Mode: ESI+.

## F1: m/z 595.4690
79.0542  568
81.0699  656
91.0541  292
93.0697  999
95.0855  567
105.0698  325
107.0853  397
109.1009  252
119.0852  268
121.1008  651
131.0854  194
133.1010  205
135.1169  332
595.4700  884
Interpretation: Composition C39H63O4+; not identified further. Class: Glycerolipids. Estimated probability 1.00. Retention 370 s.
Fragment ions: 79.0542: C6H7+; 81.0699: C6H9+; 91.0541: C7H7+; 93.0697: C7H9+; 95.0855: C7H11+; 105.0698: C8H9+; 107.0853: C8H11+; 109.1009: C8H13+; 119.0852: C9H11+; 121.1008: C9H13+; 131.0854: C10H11+; 133.1010: C10H13+; 135.1169: C10H15+; 595.4700: precursor

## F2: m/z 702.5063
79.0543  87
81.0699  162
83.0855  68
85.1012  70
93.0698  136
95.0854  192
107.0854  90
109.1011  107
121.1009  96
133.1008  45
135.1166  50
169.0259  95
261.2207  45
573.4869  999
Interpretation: Composition C38H73NO8P+; not identified further. Class: Glycerophospholipids. Estimated probability 0.99. Retention 375 s.
Fragment ions: 79.0543: C6H7+; 81.0699: C6H9+; 83.0855: C6H11+; 85.1012: C6H13+; 93.0698: C7H9+; 95.0854: C7H11+; 107.0854: C8H11+; 109.1011: C8H13+; 121.1009: C9H13+; 133.1008: C10H13+; 135.1166: C10H15+; 169.0259: C4H10O5P+; 261.2207: C18H29O+; 573.4869: C37H65O4+

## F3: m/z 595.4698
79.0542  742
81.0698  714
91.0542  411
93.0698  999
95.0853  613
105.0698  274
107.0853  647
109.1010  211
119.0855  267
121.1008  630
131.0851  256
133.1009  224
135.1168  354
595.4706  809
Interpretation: Composition C39H63O4+; not identified further. Estimated probability 1.00. Retention 375 s.
Fragment ions: 79.0542: C6H7+; 81.0698: C6H9+; 91.0542: C7H7+; 93.0698: C7H9+; 95.0853: C7H11+; 105.0698: C8H9+; 107.0853: C8H11+; 109.1010: C8H13+; 119.0855: C9H11+; 121.1008: C9H13+; 131.0851: C10H11+; 133.1009: C10H13+; 135.1168: C10H15+; 595.4706: precursor

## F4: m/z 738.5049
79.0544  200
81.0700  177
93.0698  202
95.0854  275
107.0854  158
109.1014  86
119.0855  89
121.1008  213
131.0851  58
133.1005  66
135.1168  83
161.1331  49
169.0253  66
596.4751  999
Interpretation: Composition C39H74NNaO8P+; not identified further. This ion alone may not settle the call. Estimated probability 0.95. Retention 378 s.
Fragment ions: 79.0544: C6H7+; 81.0700: C6H9+; 93.0698: C7H9+; 95.0854: C7H11+; 107.0854: C8H11+; 109.1014: C8H13+; 119.0855: C9H11+; 121.1008: C9H13+; 131.0851: C10H11+; 133.1005: C10H13+; 135.1168: C10H15+; 161.1331: C12H17+; 596.4751: C33H68NNaO4P+

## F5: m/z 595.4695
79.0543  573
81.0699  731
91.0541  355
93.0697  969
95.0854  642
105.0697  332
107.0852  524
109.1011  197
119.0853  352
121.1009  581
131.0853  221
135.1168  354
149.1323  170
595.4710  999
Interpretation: Composition C39H63O4+; not identified further. Estimated probability 1.00. Retention 381 s.
Fragment ions: 79.0543: C6H7+; 81.0699: C6H9+; 91.0541: C7H7+; 93.0697: C7H9+; 95.0854: C7H11+; 105.0697: C8H9+; 107.0852: C8H11+; 109.1011: C8H13+; 119.0853: C9H11+; 121.1009: C9H13+; 131.0853: C10H11+; 135.1168: C10H15+; 149.1323: C11H17+; 595.4710: precursor

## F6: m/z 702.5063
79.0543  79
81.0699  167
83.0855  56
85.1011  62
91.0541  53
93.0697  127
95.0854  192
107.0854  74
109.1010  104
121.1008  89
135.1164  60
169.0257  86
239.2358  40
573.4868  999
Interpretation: Composition C38H73NO8P+; not identified further. Estimated probability 0.99. Retention 386 s.
Fragment ions: 79.0543: C6H7+; 81.0699: C6H9+; 83.0855: C6H11+; 85.1011: C6H13+; 91.0541: C7H7+; 93.0697: C7H9+; 95.0854: C7H11+; 107.0854: C8H11+; 109.1010: C8H13+; 121.1008: C9H13+; 135.1164: C10H15+; 169.0257: C4H10O5P+; 573.4868: C37H65O4+

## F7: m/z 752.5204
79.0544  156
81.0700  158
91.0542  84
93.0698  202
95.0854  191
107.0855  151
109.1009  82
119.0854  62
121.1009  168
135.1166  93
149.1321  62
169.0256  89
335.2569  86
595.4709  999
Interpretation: Composition C42H75NO8P+; not identified further. Estimated probability 0.91. Retention 390 s.
Fragment ions: 79.0544: C6H7+; 81.0700: C6H9+; 91.0542: C7H7+; 93.0698: C7H9+; 95.0854: C7H11+; 107.0855: C8H11+; 109.1009: C8H13+; 119.0854: C9H11+; 121.1009: C9H13+; 135.1166: C10H15+; 149.1321: C11H17+; 169.0256: C4H10O5P+; 335.2569: C21H35O3+

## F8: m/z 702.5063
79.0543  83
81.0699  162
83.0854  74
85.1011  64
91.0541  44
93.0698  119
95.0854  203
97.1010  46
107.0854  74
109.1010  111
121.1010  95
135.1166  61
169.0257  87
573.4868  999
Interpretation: Composition C38H73NO8P+; not identified further. Estimated probability 0.99. Retention 391 s.
Fragment ions: 79.0543: C6H7+; 81.0699: C6H9+; 83.0854: C6H11+; 85.1011: C6H13+; 91.0541: C7H7+; 93.0698: C7H9+; 95.0854: C7H11+; 97.1010: C7H13+; 107.0854: C8H11+; 109.1010: C8H13+; 121.1010: C9H13+; 135.1166: C10H15+; 169.0257: C4H10O5P+; 573.4868: C37H65O4+

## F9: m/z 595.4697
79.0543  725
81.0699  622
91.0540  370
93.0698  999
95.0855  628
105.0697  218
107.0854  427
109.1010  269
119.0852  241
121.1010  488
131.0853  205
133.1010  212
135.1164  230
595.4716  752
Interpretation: Composition C39H63O4+; not identified further. Estimated probability 1.00. Retention 391 s.
Fragment ions: 79.0543: C6H7+; 81.0699: C6H9+; 91.0540: C7H7+; 93.0698: C7H9+; 95.0855: C7H11+; 105.0697: C8H9+; 107.0854: C8H11+; 109.1010: C8H13+; 119.0852: C9H11+; 121.1010: C9H13+; 131.0853: C10H11+; 133.1010: C10H13+; 135.1164: C10H15+; 595.4716: precursor

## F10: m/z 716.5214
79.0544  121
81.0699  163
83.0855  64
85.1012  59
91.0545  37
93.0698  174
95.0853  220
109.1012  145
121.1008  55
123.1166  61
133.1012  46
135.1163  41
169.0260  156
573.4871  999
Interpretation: Composition C39H75NO8P+; not identified further. Estimated probability 0.99. Retention 396 s.
Fragment ions: 79.0544: C6H7+; 81.0699: C6H9+; 83.0855: C6H11+; 85.1012: C6H13+; 93.0698: C7H9+; 95.0853: C7H11+; 109.1012: C8H13+; 121.1008: C9H13+; 123.1166: C9H15+; 133.1012: C10H13+; 135.1163: C10H15+; 169.0260: C4H10O5P+; 573.4871: C37H65O4+

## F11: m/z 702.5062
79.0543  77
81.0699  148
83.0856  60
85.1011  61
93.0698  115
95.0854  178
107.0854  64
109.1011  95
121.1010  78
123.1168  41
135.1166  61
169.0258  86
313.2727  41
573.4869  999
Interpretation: Composition C38H73NO8P+; not identified further. Estimated probability 0.99. Retention 396 s.
Fragment ions: 79.0543: C6H7+; 81.0699: C6H9+; 83.0856: C6H11+; 85.1011: C6H13+; 93.0698: C7H9+; 95.0854: C7H11+; 107.0854: C8H11+; 109.1011: C8H13+; 121.1010: C9H13+; 123.1168: C9H15+; 135.1166: C10H15+; 169.0258: C4H10O5P+; 313.2727: C19H37O3+; 573.4869: C37H65O4+

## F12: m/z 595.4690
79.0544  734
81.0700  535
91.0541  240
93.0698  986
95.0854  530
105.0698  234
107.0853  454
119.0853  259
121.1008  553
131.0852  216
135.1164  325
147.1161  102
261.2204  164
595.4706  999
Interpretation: Composition C39H63O4+; not identified further. Estimated probability 1.00. Retention 397 s.
Fragment ions: 79.0544: C6H7+; 81.0700: C6H9+; 91.0541: C7H7+; 93.0698: C7H9+; 95.0854: C7H11+; 105.0698: C8H9+; 107.0853: C8H11+; 119.0853: C9H11+; 121.1008: C9H13+; 131.0852: C10H11+; 135.1164: C10H15+; 147.1161: C11H15+; 261.2204: C18H29O+; 595.4706: precursor

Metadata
Sample origin: Cucumis melo and Bacillus subtilis
Mass spectrometer: Q Exactive
Preparation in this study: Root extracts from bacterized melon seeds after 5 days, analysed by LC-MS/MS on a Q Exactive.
Sample: strain: FZB42; material: seed root; setting: root position: extremo; time: 5 days; genotype: fen knockout
Dataset: Bacterized roots 3
